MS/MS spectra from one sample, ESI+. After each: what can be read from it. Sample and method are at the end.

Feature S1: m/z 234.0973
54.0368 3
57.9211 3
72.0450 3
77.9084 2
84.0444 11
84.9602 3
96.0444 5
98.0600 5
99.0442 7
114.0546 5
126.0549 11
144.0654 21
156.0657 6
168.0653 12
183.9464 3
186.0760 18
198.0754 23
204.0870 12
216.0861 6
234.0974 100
The ion is C9H16NO6+. RT 20 s.
Fragment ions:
  234.0974: precursor
  216.0861: C9H14NO5+ (loss of H2O)
  204.0870: C8H14NO5+ (loss of CH2O)
  198.0754: C9H12NO4+ (loss of 2 H2O)
  186.0760: C8H12NO4+ (loss of CH4O2)
  168.0653: C8H10NO3+ (loss of CH6O3)
  156.0657: C7H10NO3+ (loss of C2H6O3)
  144.0654: C6H10NO3+ (loss of C3H6O3)
  126.0549: C6H8NO2+ (loss of C3H8O4)
  114.0546: C5H8NO2+ (loss of C4H8O4)
  99.0442: C5H7O2+ (loss of C4H9NO4)
  98.0600: C5H8NO+ (loss of C4H8O5)
  96.0444: C5H6NO+ (loss of C4H10O5)
  84.0444: C4H6NO+ (loss of C5H10O5)
  72.0450: C3H6NO+ (loss of C6H10O5)

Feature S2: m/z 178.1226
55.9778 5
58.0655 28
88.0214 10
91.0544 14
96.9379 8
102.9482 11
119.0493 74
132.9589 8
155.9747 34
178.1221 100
The ion is C11H16NO+. RT 110 s.
Fragment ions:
  178.1221: precursor
  119.0493: C8H7O+ (loss of C3H9N)
  91.0544: C7H7+ (loss of C4H9NO)
  58.0655: C3H8N+ (loss of C8H8O)
Ranked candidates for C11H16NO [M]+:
  trimethyl(phenacyl)azanium, C[N+](C)(C)CC(=O)c1ccccc1 (23%)
  (3-formylphenyl)methyl-trimethylazanium, C[N+](C)(C)Cc1cccc(C=O)c1 (18%)
  (2-formylphenyl)methyl-trimethylazanium, C[N+](C)(C)Cc1ccccc1C=O (17%)
  (4-formylphenyl)methyl-trimethylazanium, C[N+](C)(C)Cc1ccc(C=O)cc1 (4%)
  none of these (38%)

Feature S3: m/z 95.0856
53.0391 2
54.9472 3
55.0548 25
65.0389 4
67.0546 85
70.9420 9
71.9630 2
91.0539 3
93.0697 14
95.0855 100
The ion is C7H11+. RT 153 s.
Fragment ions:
  95.0855: precursor
  67.0546: C5H7+ (loss of C2H4)
  65.0389: C5H5+ (loss of C2H6)
  55.0548: C4H7+ (loss of C3H4)

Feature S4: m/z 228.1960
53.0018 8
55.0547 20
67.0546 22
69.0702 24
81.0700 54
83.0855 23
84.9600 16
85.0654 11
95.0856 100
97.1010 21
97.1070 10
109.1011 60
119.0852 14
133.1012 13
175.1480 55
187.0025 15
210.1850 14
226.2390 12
The ion is C13H26NO2+. RT 280 s.
Fragment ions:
  210.1850: C13H24NO+ (loss of H2O)
  175.1480: C13H19+ (loss of 2 H2O + NH3)
  133.1012: C10H13+ (loss of C3H13NO2)
  119.0852: C9H11+ (loss of C4H15NO2)
  109.1011: C8H13+ (loss of C5H13NO2)
  97.1010: C7H13+ (loss of C6H13NO2)
  95.0856: C7H11+ (loss of C6H15NO2)
  85.0654: C5H9O+ (loss of C8H17NO)
  83.0855: C6H11+ (loss of C7H15NO2)
  81.0700: C6H9+ (loss of C7H17NO2)
  69.0702: C5H9+ (loss of C8H17NO2)
  67.0546: C5H7+ (loss of C8H19NO2)
  55.0547: C4H7+ (loss of C9H19NO2)
  53.0018: C3HO+ (loss of C10H25NO)

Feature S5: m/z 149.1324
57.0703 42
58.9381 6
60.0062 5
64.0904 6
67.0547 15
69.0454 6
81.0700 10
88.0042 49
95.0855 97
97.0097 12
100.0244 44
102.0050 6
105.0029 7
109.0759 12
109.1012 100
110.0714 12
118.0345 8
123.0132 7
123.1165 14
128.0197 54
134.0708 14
The ion is C11H17+. RT 288 s.
Fragment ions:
  123.1165: C9H15+ (loss of C2H2)
  109.1012: C8H13+ (loss of C3H4)
  95.0855: C7H11+ (loss of C4H6)
  81.0700: C6H9+ (loss of C5H8)
  67.0547: C5H7+ (loss of C6H10)
  57.0703: C4H9+ (loss of C7H8)

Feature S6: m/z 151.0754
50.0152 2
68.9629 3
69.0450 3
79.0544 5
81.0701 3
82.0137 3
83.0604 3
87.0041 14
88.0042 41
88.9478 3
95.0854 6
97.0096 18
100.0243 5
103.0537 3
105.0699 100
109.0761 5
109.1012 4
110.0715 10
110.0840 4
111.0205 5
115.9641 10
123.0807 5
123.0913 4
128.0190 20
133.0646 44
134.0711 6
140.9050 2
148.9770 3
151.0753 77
Likely formula C9H10O2 ([M+H]+, ion C9H11O2+). RT 368 s.
Fragment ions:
  151.0753: precursor
  133.0646: C9H9O+ (loss of H2O)
  123.0807: C8H11O+ (loss of CO)
  105.0699: C8H9+ (loss of CH2O2)
  95.0854: C7H11+ (loss of C2O2)
  79.0544: C6H7+ (loss of C3H4O2)
Ranked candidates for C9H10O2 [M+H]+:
  Hydrocinnamic acid, O=C(O)CCc1ccccc1 (30%)
  CC(=O)c1cc(C)ccc1O (5%)
  none of these (65%)

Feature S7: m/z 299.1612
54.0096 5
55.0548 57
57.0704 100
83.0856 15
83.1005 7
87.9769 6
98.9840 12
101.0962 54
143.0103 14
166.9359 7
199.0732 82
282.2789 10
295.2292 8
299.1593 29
Level 2: Bis(2-butoxyethyl) hydrogen phosphate | C12H27O6P | [M+H]+ | CCCCOCCOP(=O)(O)OCCOCCCC. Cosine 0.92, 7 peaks. RT 394 s.
Fragment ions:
  299.1593: precursor
  199.0732: C6H16O5P+ from *OP(=O)(O)OCCOCCCC
  143.0103: C2H8O5P+ (loss of C10H20O)
  101.0962: C6H13O+ from *CCOCCCC
  98.9840: H4O4P+
  83.0856: C6H11+
  57.0704: C4H9+ from *CCCC
  55.0548: C4H7+

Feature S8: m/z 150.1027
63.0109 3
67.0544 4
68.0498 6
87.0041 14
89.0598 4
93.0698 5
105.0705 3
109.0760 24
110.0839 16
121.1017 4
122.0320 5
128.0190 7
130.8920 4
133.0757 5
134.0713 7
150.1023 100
The ion is C8H12N3+. RT 414 s.
Fragment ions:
  150.1023: precursor
  134.0713: C7H8N3+ (loss of CH4)
  133.0757: C8H9N2+ (loss of NH3)
  109.0760: C6H9N2+ (loss of C2H3N)
  93.0698: C7H9+ (loss of CH3N3)
  68.0498: C4H6N+ (loss of C4H6N2)
  67.0544: C5H7+ (loss of C3H5N3)
  63.0109: C4HN+•

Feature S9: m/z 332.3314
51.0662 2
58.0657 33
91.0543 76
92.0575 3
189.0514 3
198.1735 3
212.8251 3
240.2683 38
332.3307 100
The ion is C23H42N+. Class: Benzene and substituted derivatives. RT 424 s.
Fragment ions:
  332.3307: precursor
  240.2683: C16H34N+ (loss of C7H8)
  91.0543: C7H7+
  58.0657: C3H8N+

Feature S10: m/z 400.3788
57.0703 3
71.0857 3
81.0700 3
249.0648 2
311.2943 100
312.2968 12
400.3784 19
The ion is C24H50NO3+. RT 471 s.
Fragment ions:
  400.3784: precursor
  311.2943: C20H39O2+ (loss of C4H11NO)
Ranked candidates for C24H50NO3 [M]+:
  2-hydroxyethyl-dimethyl-(2-octadecanoyloxyethyl)azanium, CCCCCCCCCCCCCCCCCC(=O)OCC[N+](C)(C)CCO (42%)
  none of these (58%)

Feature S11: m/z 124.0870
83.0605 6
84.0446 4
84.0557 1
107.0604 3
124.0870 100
The ion is C6H10N3+. Class: Diazines. RT 564 s.
Fragment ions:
  124.0870: precursor
  107.0604: C6H7N2+ (loss of NH3)
  84.0557: C3H6N3+ (loss of C3H4)
  83.0605: C4H7N2+ (loss of C2H3N)

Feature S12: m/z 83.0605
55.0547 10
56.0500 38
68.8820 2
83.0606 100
Likely formula C4H6N2 ([M+H]+, ion C4H7N2+). RT 572 s.
Fragment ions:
  83.0606: precursor
  56.0500: C3H6N+ (loss of HCN)
Ranked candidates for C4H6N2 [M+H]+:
  Fomepizole, Cc1cn[nH]c1 (36%)
  2-Methylimidazole, Cc1ncc[nH]1 (8%)
  1-Methylimidazole, Cn1ccnc1 (7%)
  N-methylpyrazole, Cn1cccn1 (4%)
  none of these (45%)

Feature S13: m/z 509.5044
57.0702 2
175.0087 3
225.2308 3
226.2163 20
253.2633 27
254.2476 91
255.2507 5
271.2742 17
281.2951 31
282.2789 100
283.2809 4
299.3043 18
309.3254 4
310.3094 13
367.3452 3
Likely formula C32H64N2O2 ([M+H]+, ion C32H65N2O2+). RT 630 s.
Fragment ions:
  310.3094: C20H40NO+ (loss of C12H25NO)
  282.2789: C18H36NO+
  281.2951: C18H37N2+
  271.2742: C16H35N2O+
  254.2476: C16H32NO+
  253.2633: C16H33N2+
  226.2163: C14H28NO+
Ranked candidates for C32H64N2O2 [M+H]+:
  N-[2-(tetradecanoylamino)ethyl]hexadecanamide, CCCCCCCCCCCCCCCC(=O)NCCNC(=O)CCCCCCCCCCCCC (50%)
  none of these (50%)

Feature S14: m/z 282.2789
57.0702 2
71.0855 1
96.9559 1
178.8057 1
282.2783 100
The ion is C18H36NO+. RT 694 s.
Fragment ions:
  282.2783: precursor
  71.0855: C5H11+
  57.0702: C4H9+

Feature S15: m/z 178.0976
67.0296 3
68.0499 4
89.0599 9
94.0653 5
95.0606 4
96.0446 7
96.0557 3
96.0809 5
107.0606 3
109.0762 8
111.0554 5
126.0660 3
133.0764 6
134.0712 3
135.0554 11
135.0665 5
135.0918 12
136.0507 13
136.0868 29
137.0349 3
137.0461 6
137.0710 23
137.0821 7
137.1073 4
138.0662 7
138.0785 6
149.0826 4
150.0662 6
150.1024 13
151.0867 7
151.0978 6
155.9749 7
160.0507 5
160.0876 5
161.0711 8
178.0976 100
The ion is C9H12N3O+. RT 704 s.
Fragment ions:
  178.0976: precursor
  161.0711: C9H9N2O+ (loss of NH3)
  160.0876: C9H10N3+ (loss of H2O)
  151.0867: C8H11N2O+ (loss of HCN)
  150.1024: C8H12N3+ (loss of CO)
  150.0662: C7H8N3O+ (loss of C2H4)
  138.0785: C7H10N2O+•
  138.0662: C6H8N3O+ (loss of C3H4)
  137.0710: C7H9N2O+ (loss of C2H3N)
  136.0868: C7H10N3+ (loss of C2H2O)
  136.0507: C6H6N3O+ (loss of C3H6)
  135.0918: C8H11N2+ (loss of HNCO)
  135.0554: C7H7N2O+ (loss of C2H5N)
  134.0712: C7H8N3+ (loss of C2H4O)
  133.0764: C8H9N2+ (loss of CH3NO)
  126.0660: C5H8N3O+ (loss of C4H4)
  111.0554: C5H7N2O+ (loss of C4H5N)
  109.0762: C6H9N2+ (loss of C3H3NO)
  107.0606: C6H7N2+ (loss of C3H5NO)
  96.0809: C6H10N+ (loss of C3H2N2O)
  96.0557: C4H6N3+ (loss of C5H6O)
  96.0446: C5H6NO+ (loss of C4H6N2)
  95.0606: C5H7N2+ (loss of C4H5NO)
  94.0653: C6H8N+ (loss of C3H4N2O)
  68.0499: C4H6N+ (loss of C5H6N2O)
  67.0296: C3H3N2+ (loss of C6H9NO)

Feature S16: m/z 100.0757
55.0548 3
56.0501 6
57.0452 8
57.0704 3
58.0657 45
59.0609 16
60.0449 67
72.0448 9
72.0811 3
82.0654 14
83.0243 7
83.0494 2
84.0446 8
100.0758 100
The ion is C5H10NO+. RT 704 s.
Fragment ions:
  100.0758: precursor
  84.0446: C4H6NO+ (loss of CH4)
  82.0654: C5H8N+ (loss of H2O)
  72.0811: C4H10N+ (loss of CO)
  72.0448: C3H6NO+ (loss of C2H4)
  60.0449: C2H6NO+ (loss of C3H4)
  58.0657: C3H8N+ (loss of C2H2O)
  57.0704: C4H9+ (loss of HNCO)
  56.0501: C3H6N+ (loss of C2H4O)
  55.0548: C4H7+ (loss of CH3NO)

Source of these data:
Mass spectrometer: Q Exactive
Method: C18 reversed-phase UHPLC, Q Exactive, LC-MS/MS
Material: Sigma chemical standard mixture
Run type: standard
Dataset: ONR - Primary - Standards
Tags: metabolomics, ONR, SEED, Standards
